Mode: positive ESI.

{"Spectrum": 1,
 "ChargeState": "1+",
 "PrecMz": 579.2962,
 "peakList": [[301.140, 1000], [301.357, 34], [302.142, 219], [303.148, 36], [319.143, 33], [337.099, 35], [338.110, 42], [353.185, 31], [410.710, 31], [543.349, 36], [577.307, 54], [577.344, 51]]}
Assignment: The ion is C32H44NaO8+. (p = 0.91). Retention 376 s.

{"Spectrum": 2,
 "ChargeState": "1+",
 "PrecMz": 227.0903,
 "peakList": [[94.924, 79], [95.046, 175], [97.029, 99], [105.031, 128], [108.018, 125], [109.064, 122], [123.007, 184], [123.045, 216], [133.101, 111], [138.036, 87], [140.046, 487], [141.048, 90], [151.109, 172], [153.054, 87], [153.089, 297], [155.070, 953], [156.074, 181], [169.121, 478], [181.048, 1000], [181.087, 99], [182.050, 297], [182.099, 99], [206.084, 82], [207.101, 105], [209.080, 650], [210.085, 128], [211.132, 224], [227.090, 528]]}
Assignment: The ion is C11H15O5+. (p = 0.91). Retention 141 s.
Assigned peaks: 97.029: C5H5O2+; 105.031: C7H5O+; 109.064: C7H9O+; 153.054: C8H9O3+ (loss of C3H6O2); 153.089: C9H13O2+ (loss of C2H2O3); 155.070: C8H11O3+ (loss of C3H4O2); 181.048: C9H9O4+ (loss of C2H6O); 181.087: C10H13O3+ (loss of CH2O2); 209.080: C11H13O4+ (loss of H2O); 227.090: precursor
Structure candidates for C11H14O5 [M+H]+, most likely first: COc1cc(C(=O)CCO)cc(OC)c1O 0.38; 4-hydroxy-3-(2-hydroxypropyl)-5-methoxybenzoic acid, COc1cc(C(=O)O)cc(CC(C)O)c1O 0.06; 3-ethoxy-4,5-dimethoxybenzoic acid, CCOc1cc(C(=O)O)cc(OC)c1OC 0.04; something else 0.52

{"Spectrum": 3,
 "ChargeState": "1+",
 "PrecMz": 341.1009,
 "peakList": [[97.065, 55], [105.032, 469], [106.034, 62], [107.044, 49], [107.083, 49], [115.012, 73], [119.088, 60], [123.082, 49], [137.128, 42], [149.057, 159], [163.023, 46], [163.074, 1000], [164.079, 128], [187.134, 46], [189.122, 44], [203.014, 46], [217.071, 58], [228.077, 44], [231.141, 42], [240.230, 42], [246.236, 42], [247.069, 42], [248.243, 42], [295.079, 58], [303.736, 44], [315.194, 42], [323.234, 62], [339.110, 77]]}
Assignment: The ion is C19H17O6+. (p = 0.98). Retention 360 s.
Assigned peaks: 97.065: C6H9O+; 105.032: C7H5O+; 107.083: C8H11+; 149.057: C9H9O2+; 163.023: C5H7O6+; 163.074: C10H11O2+

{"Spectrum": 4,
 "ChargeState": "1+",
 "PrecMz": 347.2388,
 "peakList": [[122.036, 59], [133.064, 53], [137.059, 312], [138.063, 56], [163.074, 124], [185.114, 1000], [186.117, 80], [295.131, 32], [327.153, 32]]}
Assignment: The ion is C16H36NaO6+. Likely class: Organooxygen compounds. (p = 0.98). Retention 175 s.

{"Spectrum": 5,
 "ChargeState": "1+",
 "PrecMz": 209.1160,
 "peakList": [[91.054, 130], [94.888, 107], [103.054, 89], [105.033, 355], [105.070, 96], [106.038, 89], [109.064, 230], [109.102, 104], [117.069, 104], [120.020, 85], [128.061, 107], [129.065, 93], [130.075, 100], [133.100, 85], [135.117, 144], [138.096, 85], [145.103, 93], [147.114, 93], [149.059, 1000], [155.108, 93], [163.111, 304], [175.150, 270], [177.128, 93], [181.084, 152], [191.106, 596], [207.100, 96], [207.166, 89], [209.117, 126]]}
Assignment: The ion is C12H17O3+. (p = 0.98). Retention 198 s.
Assigned peaks: 91.054: C7H7+; 103.054: C8H7+; 105.033: C7H5O+; 105.070: C8H9+; 109.064: C7H9O+; 109.102: C8H13+; 117.069: C9H9+ (loss of C3H8O3); 133.100: C10H13+ (loss of C2H4O3); 135.117: C10H15+ (loss of C2H2O3); 147.114: C11H15+ (loss of CH2O3); 149.059: C9H9O2+ (loss of C3H8O); 155.108: C9H15O2+ (loss of C3H2O); 163.111: C11H15O+ (loss of CH2O2); 181.084: C10H13O3+ (loss of C2H4); 191.106: C12H15O2+ (loss of H2O); 209.117: precursor

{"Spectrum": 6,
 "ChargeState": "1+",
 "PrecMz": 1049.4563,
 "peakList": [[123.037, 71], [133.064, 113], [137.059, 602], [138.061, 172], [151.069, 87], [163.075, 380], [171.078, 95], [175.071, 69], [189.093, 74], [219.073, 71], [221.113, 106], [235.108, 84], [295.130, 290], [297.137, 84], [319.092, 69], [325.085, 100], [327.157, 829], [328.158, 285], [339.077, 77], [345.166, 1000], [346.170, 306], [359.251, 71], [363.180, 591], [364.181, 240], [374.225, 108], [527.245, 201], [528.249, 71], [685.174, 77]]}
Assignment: The ion is C52H73O22+. Likely class: Lignan glycosides. (p = 0.97). Retention 176 s.
Assigned peaks: 133.064: C9H9O+; 137.059: C8H9O2+; 163.075: C10H11O2+; 171.078: C12H11O+; 235.108: C17H15O+; 295.130: C19H19O3+; 319.092: C20H15O4+; 325.085: C22H13O3+; 327.157: C20H23O4+; 345.166: C20H25O5+; 363.180: C20H27O6+
Structure candidates for C26H36O11 [2M+H]+, most likely first: Secoisolariciresinol monoglucoside, COc1cc(CC(CO)C(COC2OC(CO)C(O)C(O)C2O)Cc2ccc(O)c(OC)c2)ccc1O 0.30; COc1cc(CC(CO)C(CO)Cc2ccc(OC3OC(CO)C(O)C(O)C3O)c(OC)c2)ccc1O 0.05; something else 0.65

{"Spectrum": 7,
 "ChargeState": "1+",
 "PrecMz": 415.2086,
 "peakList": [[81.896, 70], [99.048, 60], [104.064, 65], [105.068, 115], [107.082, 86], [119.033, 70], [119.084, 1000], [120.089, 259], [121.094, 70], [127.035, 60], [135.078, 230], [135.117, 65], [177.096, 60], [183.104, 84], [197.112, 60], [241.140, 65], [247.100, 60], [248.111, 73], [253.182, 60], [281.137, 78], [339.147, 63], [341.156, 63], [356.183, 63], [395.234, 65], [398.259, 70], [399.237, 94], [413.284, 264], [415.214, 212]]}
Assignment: The ion is C22H32NaO6+. (p = 0.93). Retention 308 s.
Assigned peaks: 119.033: C4H7O4+; 127.035: C4H8NaO3+; 135.117: C10H15+; 197.112: C9H18NaO3+
Structure candidates for C22H32O6 [M+Na]+, most likely first: CC(=O)OC1(C)C(OC(=O)C2(C)OC2C)CCC2(C)CC(=O)C(=C(C)C)CC21 0.31; something else 0.69

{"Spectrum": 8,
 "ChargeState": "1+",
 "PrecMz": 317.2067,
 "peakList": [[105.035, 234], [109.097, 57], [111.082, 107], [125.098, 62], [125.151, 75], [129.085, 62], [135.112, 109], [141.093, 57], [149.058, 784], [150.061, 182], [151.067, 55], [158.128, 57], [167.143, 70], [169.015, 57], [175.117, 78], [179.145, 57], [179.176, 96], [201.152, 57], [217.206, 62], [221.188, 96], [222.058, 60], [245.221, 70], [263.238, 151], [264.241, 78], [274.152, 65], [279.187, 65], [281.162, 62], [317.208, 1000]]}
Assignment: The ion is C18H30NaO3+. This ion alone may not settle the call. (p = 0.93). Retention 371 s.
Assigned peaks: 105.035: C7H5O+; 167.143: C11H19O+; 317.208: precursor

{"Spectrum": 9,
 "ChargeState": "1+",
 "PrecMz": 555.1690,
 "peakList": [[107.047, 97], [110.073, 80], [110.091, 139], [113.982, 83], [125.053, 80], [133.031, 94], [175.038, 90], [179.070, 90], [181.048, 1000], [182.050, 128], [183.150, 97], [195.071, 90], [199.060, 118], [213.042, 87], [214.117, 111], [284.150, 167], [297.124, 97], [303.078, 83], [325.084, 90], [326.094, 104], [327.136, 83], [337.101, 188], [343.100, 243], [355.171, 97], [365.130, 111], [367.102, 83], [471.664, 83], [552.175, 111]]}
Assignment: The ion is C25H31O14+. (p = 0.93). Retention 162 s.
Assigned peaks: 107.047: C7H7O+; 175.038: C10H7O3+; 179.070: C10H11O3+; 181.048: C9H9O4+; 199.060: C9H11O5+; 297.124: C22H17O+; 327.136: C23H19O2+; 343.100: C15H19O9+; 355.171: C18H27O7+; 367.102: C17H19O9+
Structure candidates for C25H30O14 [M+H]+, most likely first: COc1cc(C(=O)OC2C(OC3OC=C(C(=O)O)C4CC=C(CO)C34)OC(CO)C(O)C2O)cc(OC)c1O 0.14; something else 0.86

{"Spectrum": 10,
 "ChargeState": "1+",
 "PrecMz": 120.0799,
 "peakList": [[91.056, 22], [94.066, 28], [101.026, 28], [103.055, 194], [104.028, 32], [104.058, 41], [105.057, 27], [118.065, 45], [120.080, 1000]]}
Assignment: The ion is C8H10N+. (p = 1.00). Retention 28 s.
Assigned peaks: 94.066: C6H8N+ (loss of C2H2); 103.055: C8H7+ (loss of NH3); 120.080: precursor

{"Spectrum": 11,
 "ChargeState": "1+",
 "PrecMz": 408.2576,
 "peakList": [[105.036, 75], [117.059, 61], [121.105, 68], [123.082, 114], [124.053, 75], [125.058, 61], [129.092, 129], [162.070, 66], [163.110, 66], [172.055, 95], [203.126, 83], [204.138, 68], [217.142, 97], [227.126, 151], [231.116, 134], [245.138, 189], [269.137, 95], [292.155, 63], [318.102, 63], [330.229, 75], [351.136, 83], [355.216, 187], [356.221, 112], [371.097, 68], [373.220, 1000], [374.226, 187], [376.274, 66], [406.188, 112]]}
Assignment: The ion is C19H38NO8+. This ion alone may not settle the call. (p = 0.94). Retention 233 s.
Assigned peaks: 125.058: C7H9O2+; 129.092: C7H13O2+; 163.110: C11H15O+; 203.126: C10H19O4+; 204.138: C13H18NO+; 217.142: C11H21O4+; 245.138: C12H21O5+; 292.155: C16H22NO4+; 330.229: C17H32NO5+ (loss of C2H6O3); 373.220: C19H33O7+ (loss of H2O + NH3)

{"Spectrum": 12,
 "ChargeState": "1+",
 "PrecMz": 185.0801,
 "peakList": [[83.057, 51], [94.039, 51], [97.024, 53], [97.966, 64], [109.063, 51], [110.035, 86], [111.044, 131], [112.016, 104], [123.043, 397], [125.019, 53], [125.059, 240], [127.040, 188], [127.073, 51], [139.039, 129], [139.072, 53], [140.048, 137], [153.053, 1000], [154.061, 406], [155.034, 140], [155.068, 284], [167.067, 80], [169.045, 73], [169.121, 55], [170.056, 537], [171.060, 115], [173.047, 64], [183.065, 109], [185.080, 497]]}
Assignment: Ion C9H13O4+, likely [M+H]+ of C9H12O4; structure open. (p = 1.00). Retention 156 s.
Assigned peaks: 109.063: C7H9O+ (loss of C2H4O3); 111.044: C6H7O2+ (loss of C3H6O2); 123.043: C7H7O2+ (loss of C2H6O2); 125.059: C7H9O2+ (loss of C2H4O2); 127.040: C6H7O3+ (loss of C3H6O); 127.073: C7H11O2+ (loss of C2H2O2); 139.039: C7H7O3+ (loss of C2H6O); 153.053: C8H9O3+ (loss of CH4O); 155.034: C7H7O4+ (loss of C2H6); 155.068: C8H11O3+ (loss of CH2O); 185.080: precursor
Structure candidates for C9H12O4 [M+H]+, most likely first: 3,4,5-Trimethoxyphenol, COc1cc(O)cc(OC)c1OC 0.44; 2,4,5-trimethoxyphenol, COc1cc(OC)c(OC)cc1O 0.07; 2,3,5-trimethoxyphenol, COc1cc(O)c(OC)c(OC)c1 0.03; something else 0.46

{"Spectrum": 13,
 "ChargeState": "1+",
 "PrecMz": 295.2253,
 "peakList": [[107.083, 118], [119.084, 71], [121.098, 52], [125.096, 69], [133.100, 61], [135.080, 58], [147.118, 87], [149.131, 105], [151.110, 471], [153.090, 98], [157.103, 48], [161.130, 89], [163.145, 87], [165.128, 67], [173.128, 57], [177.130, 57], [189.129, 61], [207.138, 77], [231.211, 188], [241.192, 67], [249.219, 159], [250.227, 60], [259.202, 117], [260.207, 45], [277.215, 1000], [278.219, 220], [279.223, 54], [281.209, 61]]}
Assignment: The ion is C16H32NaO3+. (p = 1.00). Retention 371 s.
Assigned peaks: 125.096: C8H13O+; 133.100: C10H13+; 147.118: C11H15+; 149.131: C11H17+; 151.110: C10H15O+; 249.219: C15H30NaO+ (loss of CH2O2); 277.215: C16H30NaO2+ (loss of H2O); 281.209: C15H30NaO3+ (loss of CH2)

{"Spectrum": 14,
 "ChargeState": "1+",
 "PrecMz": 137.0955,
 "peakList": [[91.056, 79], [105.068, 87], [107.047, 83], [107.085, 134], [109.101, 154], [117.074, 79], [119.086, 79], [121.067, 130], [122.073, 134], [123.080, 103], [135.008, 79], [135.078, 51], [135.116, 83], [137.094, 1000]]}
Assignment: The ion is C9H13O+. (p = 0.95). Retention 211 s.
Assigned peaks: 105.068: C8H9+ (loss of CH4O); 107.047: C7H7O+ (loss of C2H6); 107.085: C8H11+ (loss of CH2O); 109.101: C8H13+ (loss of CO); 119.086: C9H11+ (loss of H2O); 123.080: C8H11O+ (loss of CH2); 137.094: precursor

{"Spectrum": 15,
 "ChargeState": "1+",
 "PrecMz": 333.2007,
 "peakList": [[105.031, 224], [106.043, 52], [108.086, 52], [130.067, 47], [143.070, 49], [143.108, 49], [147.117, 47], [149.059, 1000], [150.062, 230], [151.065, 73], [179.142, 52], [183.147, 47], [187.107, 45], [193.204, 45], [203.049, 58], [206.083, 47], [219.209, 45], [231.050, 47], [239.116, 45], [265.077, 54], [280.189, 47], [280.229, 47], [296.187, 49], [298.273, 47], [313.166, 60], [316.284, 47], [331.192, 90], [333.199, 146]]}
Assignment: The ion is C18H30NaO4+. This ion alone may not settle the call. (p = 0.91). Retention 291 s.
Assigned peaks: 143.070: C7H11O3+; 147.117: C11H15+; 149.059: C9H9O2+; 187.107: C11H16NaO+; 333.199: precursor

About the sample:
Species: Homo sapiens
MS platform: maXis
Preparation in this study: Skin swab extracts analysed by LC-MS/MS on a Bruker maXis qTOF; reference samples (standards, microbial cultures) run in the same way.
Study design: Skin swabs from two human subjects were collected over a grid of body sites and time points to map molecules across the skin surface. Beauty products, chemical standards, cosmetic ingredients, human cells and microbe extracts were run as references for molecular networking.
Material: skin swab
Study: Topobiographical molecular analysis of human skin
